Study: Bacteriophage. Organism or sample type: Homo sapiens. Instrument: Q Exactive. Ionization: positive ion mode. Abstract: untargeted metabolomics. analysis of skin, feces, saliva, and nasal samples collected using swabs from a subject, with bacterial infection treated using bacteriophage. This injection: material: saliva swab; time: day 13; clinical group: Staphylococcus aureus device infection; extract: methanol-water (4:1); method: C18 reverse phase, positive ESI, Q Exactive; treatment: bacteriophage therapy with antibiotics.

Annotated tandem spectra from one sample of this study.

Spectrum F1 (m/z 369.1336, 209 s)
major at m/z 337.1067 [C20H17O5+ (CH4O lost)],99.0443 [C5H7O2+],351.1223 [C21H19O5+ (H2O lost)],125.0961 [C8H13O+],369.1329 [C21H21O6+ precursor],305.0824,181.0495 [C9H9O4+ (C12H12O2 lost)],111.0806 [C7H11O+],319.0970 [C20H15O4+ (CH6O2 lost)],107.0857 [C8H11+].
Tentative composition C21H21O6+.

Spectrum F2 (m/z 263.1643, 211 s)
major at m/z 127.1118 [C8H15O+ (C8H8O2 lost)],263.1640 [C16H23O3+ precursor],71.0495 [C4H7O+ (C12H16O2 lost)],155.1066 [C9H15O2+ (C7H8O lost)],245.1540 [C16H21O2+ (H2O lost)],139.0366,177.0913 [C11H13O2+ (C5H10O lost)],159.0805 [C11H11O+ (C5H12O2 lost)],97.0285 [C5H5O2+ (C11H18O lost)],173.0962 [C12H13O+ (C4H10O2 lost)].
Composition C16H23O3+; not identified further.

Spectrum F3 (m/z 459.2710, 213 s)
major at m/z 154.1228 [C9H16NO+],416.2647 [C21H38NO7+ (HNCO lost)],245.1383 [C12H21O5+],125.0962 [C8H13O+].
minor at m/z 189.1123 [C9H17O4+],109.1013 [C8H13+],97.1013 [C7H13+],137.0963 [C9H13O+],228.1596 [C12H22NO3+],227.1283 [C12H19O4+].
C22H39N2O8+; most likely C22H38N2O8 as [M+H]+. No structure assigned.

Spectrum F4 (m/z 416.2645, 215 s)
major at m/z 154.1228 [C9H16NO+],416.2657 [C21H38NO7+ precursor],109.1014 [C8H13+],125.0960 [C8H13O+],56.0501 [C3H6N+],228.1598 [C12H22NO3+ (C9H16O4 lost)].
minor at m/z 246.1700 [C12H24NO4+ (C9H14O3 lost)],97.1013 [C7H13+],398.2538 [C21H36NO6+ (H2O lost)],67.0547 [C5H7+].
Composition C21H38NO7+; not identified further. Possibly an in-source product of F3.

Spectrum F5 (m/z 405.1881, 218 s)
major at m/z 405.1882 [C20H30NaO7+ precursor],249.1102 [C12H18NaO4+ (C8H12O3 lost)].
minor at m/z 167.0707 [C9H11O3+],149.0581 [C7H10NaO2+],291.1205 [C14H20NaO5+ (C6H10O2 lost)],125.0959 [C8H13O+],109.0650 [C7H9O+],95.0857 [C7H11+],166.0603,135.0805 [C9H11O+].
C20H30NaO7+; most likely C20H30O7 as [M+Na]+. No structure assigned.
Chance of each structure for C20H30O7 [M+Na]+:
  Botcinin I, CCCCC(=O)C=CC(=O)OC1C(C)OC2(C)C(O)C(C)C(=O)OC2C1C, p=0.24
  other, p=0.76
